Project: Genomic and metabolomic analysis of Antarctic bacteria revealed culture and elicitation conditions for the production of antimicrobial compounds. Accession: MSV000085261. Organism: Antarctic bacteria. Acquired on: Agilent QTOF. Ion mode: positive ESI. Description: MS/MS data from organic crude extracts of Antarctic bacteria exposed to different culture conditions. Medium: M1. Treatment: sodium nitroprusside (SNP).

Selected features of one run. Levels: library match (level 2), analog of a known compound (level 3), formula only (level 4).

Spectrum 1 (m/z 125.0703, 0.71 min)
53.039 : 15% (C4H5+ (C2H4N2O lost))
56.049 : 62% (C3H6N+ (C3H3NO lost))
56.963 : 9%
57.059 : 5%
57.935 : 14%
59.931 : 3%
66.009 : 6%
66.032 : 7%
68.047 : 4%
69.034 : 2%
70.027 : 3%
70.064 : 4% (C4H8N+ (C2HNO lost))
71.063 : 2%
72.046 : 7%
80.051 : 14%
82.050 : 6%
83.060 : 5% (C4H7N2+ (C2H2O lost))
83.084 : 14%
84.045 : 7% (C4H6NO+ (C2H3N lost))
85.041 : 7% (C3H5N2O+ (C3H4 lost))
86.003 : 12%
86.060 : 3%
96.041 : 8%
97.038 : 6% (C4H5N2O+ (C2H4 lost))
97.077 : 100% (C5H9N2+ (CO lost))
98.077 : 7%
99.053 : 2%
100.955 : 5%
101.039 : 5%
105.983 : 7%
110.059 : 6%
125.071 : 74% (C6H9N2O+ precursor)
Interpretation: C6H9N2O+; most likely C6H8N2O as [M+H]+. No structure assigned. Confidence 0.93.
Ranked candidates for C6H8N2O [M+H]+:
- 3,5-dimethyl-1H-pyridazin-6-one, Cc1cc(C)c(=O)[nH]n1, p=0.10
- 2-hydroxy-3,6-dimethylpyrazine, Cc1cnc(C)c(=O)[nH]1, p=0.06
- not listed, p=0.84

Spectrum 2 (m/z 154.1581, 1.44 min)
56.962 : 5%
69.071 : 18% (C5H9+ (C5H11N lost))
70.064 : 42% (C4H8N+ (C6H12 lost))
71.084 : 22% (C5H11+ (C5H9N lost))
83.049 : 5%
84.081 : 21% (C5H10N+ (C5H10 lost))
86.095 : 54% (C5H12N+ (C5H8 lost))
87.096 : 2%
95.010 : 11%
98.094 : 26%
112.110 : 6%
114.089 : 6%
126.052 : 7%
128.112 : 2%
129.054 : 6%
129.075 : 7%
131.072 : 3%
154.158 : 100% (C10H20N+ precursor)
Interpretation: Composition C10H20N+; not identified further. Confidence 0.92.

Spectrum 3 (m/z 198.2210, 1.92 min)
55.054 : 84% (C4H7+ (C9H21N lost))
56.057 : 24%
57.069 : 72% (C4H9+ (C9H19N lost))
69.071 : 100% (C5H9+ (C8H19N lost))
70.075 : 9%
71.086 : 8% (C5H11+ (C8H17N lost))
80.051 : 5%
83.083 : 10%
86.092 : 9%
158.096 : 10%
173.106 : 7%
174.039 : 3%
Interpretation: Composition C13H28N+; not identified further. Confidence 1.00.

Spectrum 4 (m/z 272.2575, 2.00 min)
57.069 : 9% (C4H9+)
58.067 : 3%
71.084 : 4% (C5H11+)
86.059 : 29% (C4H8NO+ (C12H26O lost))
87.064 : 3%
100.074 : 22% (C5H10NO+ (C11H24O lost))
104.069 : 5% (C4H10NO2+ (C12H24 lost))
118.086 : 10% (C5H12NO2+ (C11H22 lost))
212.236 : 8% (C14H30N+ (C2H4O2 lost))
254.248 : 100% (C16H32NO+ (H2O lost))
255.248 : 15%
256.245 : 2%
272.259 : 38% (C16H34NO2+ precursor)
Interpretation: C16H34NO2+; most likely C16H33NO2 as [M+H]+. No structure assigned. Confidence 0.80.
Ranked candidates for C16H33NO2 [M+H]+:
- CCCCCCCCCCCCN1CCOC(O)C1 (in silico), p=0.11
- not listed, p=0.89

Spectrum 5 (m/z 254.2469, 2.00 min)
56.049 : 3% (C3H6N+ (C13H26O lost))
57.068 : 9% (C4H9+ (C12H23NO lost))
58.064 : 3% (C3H8N+ (C13H24O lost))
70.066 : 4% (C4H8N+ (C12H24O lost))
71.088 : 1%
72.081 : 1%
85.100 : 2% (C6H13+ (C10H19NO lost))
86.061 : 18% (C4H8NO+ (C12H24 lost))
87.060 : 1%
100.052 : 1%
100.075 : 33% (C5H10NO+ (C11H22 lost))
101.079 : 1%
157.065 : 1%
209.109 : 2%
222.910 : 2%
223.977 : 1%
224.234 : 2%
229.069 : 1%
254.248 : 100% (C16H32NO+ precursor)
Interpretation: Composition C16H32NO+; not identified further. Confidence 0.99.

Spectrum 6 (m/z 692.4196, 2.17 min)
56.047 : 2%
128.030 : 3%
147.076 : 3%
151.051 : 3%
254.125 : 2%
307.211 : 2%
340.184 : 4%
366.170 : 2%
375.219 : 4%
392.245 : 2%
434.256 : 3%
434.285 : 2%
450.256 : 3%
462.257 : 11%
463.276 : 2%
480.272 : 22% (C24H38N3O7+)
481.267 : 9% (C23H37N4O7+)
533.325 : 7%
534.346 : 3%
549.314 : 2%
550.312 : 3%
561.320 : 10%
562.321 : 3%
565.361 : 3%
578.336 : 3%
579.336 : 67%
580.339 : 25%
581.335 : 5%
582.331 : 2%
591.360 : 2%
593.346 : 7%
594.346 : 2%
662.397 : 3%
674.397 : 6%
675.404 : 3%
692.418 : 100% (C33H59N5NaO9+ precursor)
Interpretation: C33H59N5NaO9+; most likely C33H59N5O9 as [M+Na]+. No structure assigned. Confidence 0.94.
Ranked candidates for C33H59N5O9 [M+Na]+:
- Stephensiolide I, CCCCCCCCCCCC(=O)NC1C(=O)NC(CO)C(=O)NC(CO)C(=O)NC(C(C)C)C(=O)NC(C(C)CC)C(=O)OC1C, p=0.41
- not listed, p=0.59

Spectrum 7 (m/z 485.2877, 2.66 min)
55.055 : 3%
57.070 : 5%
80.059 : 2%
81.069 : 4%
87.041 : 2%
87.077 : 3%
91.054 : 39% (C7H7+)
92.057 : 6%
104.060 : 3%
105.068 : 10% (C8H9+)
133.101 : 100% (C10H13+)
134.106 : 11%
135.077 : 4%
147.079 : 3% (C10H11O+)
149.099 : 2%
Interpretation: Level 3: C29H40O6 | [M+H]+ | CCCc1ccc(C2OC(C(O)CO)C3OC(c4ccc(CCC)cc4)OC(CCC)C3O2)cc1 or isomer

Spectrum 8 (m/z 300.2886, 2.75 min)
57.071 : 3% (C4H9+)
62.060 : 100% (C2H8NO+)
63.064 : 3%
99.116 : 2%
239.242 : 3%
282.273 : 2%
283.261 : 9% (C18H35O2+ (NH3 lost))
284.269 : 3%
300.290 : 82% (C18H38NO2+ precursor)
Interpretation: Level 2: Palmitoylethanolamide | C18H37NO2 | [M+H]+ | CCCCCCCCCCCCCCCC(=O)NCCO Lipid shorthand: NAE 16:0. Chain, branch and double-bond positions are not determined.

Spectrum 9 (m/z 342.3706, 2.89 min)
55.055 : 13% (C4H7+)
57.070 : 100% (C4H9+)
58.066 : 9% (C3H8N+)
62.059 : 18% (C2H8NO+)
69.070 : 4% (C5H9+)
70.065 : 6% (C4H8N+)
71.085 : 32% (C5H11+)
72.081 : 2%
85.102 : 9% (C6H13+)
156.172 : 5%
174.188 : 12%
175.188 : 8%
212.230 : 2%
230.248 : 5% (C14H32NO+ (C8H16 lost))
286.311 : 2%
342.370 : 9% (C22H48NO+ precursor)
Interpretation: C22H48NO+; most likely C22H47NO as [M+H]+. No structure assigned. Class: Organonitrogen compounds. Confidence 0.96.
Ranked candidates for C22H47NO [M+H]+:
- CCCCCCCCCCCCN(CCO)CCCCCCCC (in silico), p=0.11
- not listed, p=0.89
